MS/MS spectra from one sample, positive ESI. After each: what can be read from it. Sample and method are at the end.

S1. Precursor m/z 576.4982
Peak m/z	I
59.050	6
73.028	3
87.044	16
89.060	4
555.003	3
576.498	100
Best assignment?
Lipid Cer 34:1;O3 (C34H67NO4, [M+Na]+); chains and positions are not fixed. Another ion of the same compound would help confirm this. Estimated probability 0.91. Observed at 398 s.
Peak formulas, by exact mass: m/z 576.498 C34H67NNaO4+ precursor; m/z 87.044 C4H7O2+; m/z 73.028 C3H5O2+; m/z 59.050 C3H7O+

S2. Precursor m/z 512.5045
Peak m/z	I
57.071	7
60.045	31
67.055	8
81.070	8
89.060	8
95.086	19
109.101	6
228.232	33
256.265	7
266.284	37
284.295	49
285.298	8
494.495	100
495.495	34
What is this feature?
Level 3: C32H65NO3 | [M+H]+ | Cer 32:0;O2 or isomer. Only the total of carbons and double bonds is known. Observed at 400 s.
Peak formulas, by exact mass: m/z 494.495 C32H64NO2+ (loss of H2O); m/z 284.295 C18H38NO+; m/z 266.284 C18H36N+; m/z 256.265 C16H34NO+; m/z 228.232 C14H30NO+; m/z 109.101 C8H13+; m/z 95.086 C7H11+

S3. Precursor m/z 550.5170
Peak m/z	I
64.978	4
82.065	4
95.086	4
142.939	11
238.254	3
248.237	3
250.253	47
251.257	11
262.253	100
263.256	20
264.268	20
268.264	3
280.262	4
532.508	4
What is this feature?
C35H68NO3+; most likely C35H67NO3 as [M+H]+. No structure assigned. Estimated probability 1.00. Observed at 403 s.
Peak formulas, by exact mass: m/z 264.268 C18H34N+; m/z 262.253 C18H32N+; m/z 250.253 C17H32N+; m/z 82.065 C5H8N+

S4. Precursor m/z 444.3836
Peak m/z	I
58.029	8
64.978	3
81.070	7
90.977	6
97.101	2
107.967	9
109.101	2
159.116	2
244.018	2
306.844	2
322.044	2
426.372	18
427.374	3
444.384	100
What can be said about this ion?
Ion formula C29H50NO2+; adduct and structure open. Estimated probability 0.94. Observed at 405 s.
Peak formulas, by exact mass: m/z 444.384 C29H50NO2+ precursor; m/z 426.372 C29H48NO+ (loss of H2O); m/z 159.116 C12H15+; m/z 109.101 C8H13+; m/z 97.101 C7H13+; m/z 81.070 C6H9+; m/z 58.029 C2H4NO+

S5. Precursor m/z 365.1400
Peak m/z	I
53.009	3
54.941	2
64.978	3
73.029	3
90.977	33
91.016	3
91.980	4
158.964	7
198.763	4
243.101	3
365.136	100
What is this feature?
Not annotated. Observed at 415 s.

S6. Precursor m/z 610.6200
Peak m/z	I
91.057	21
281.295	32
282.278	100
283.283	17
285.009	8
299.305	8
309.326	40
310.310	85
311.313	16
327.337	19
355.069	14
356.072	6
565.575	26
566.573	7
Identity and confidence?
Unassigned. Observed at 416 s.

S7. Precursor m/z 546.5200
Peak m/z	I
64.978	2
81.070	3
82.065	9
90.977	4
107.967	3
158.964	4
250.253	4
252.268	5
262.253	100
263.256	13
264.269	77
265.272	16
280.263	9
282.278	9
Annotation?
C36H68NO2+; most likely C36H69NO3 as [M+H-H2O]+. No structure assigned. Class: Sphingolipids. Estimated probability 0.99. Observed at 423 s.
Peak formulas, by exact mass: m/z 282.278 C18H36NO+; m/z 280.263 C18H34NO+; m/z 264.269 C18H34N+; m/z 262.253 C18H32N+; m/z 252.268 C17H34N+; m/z 250.253 C17H32N+; m/z 82.065 C5H8N+

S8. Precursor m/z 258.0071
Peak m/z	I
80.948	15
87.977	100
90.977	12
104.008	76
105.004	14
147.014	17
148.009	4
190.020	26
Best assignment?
No confident match or formula. Observed at 428 s.

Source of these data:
Organism or sample type: Homo sapiens
Mass spectrometer: Q Exactive
Study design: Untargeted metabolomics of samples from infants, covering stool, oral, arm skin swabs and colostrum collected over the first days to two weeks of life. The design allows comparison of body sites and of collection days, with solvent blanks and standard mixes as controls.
Extract: ethanol-water (9:1)
Method: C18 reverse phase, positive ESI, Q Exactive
Time: day 2
Material: feces
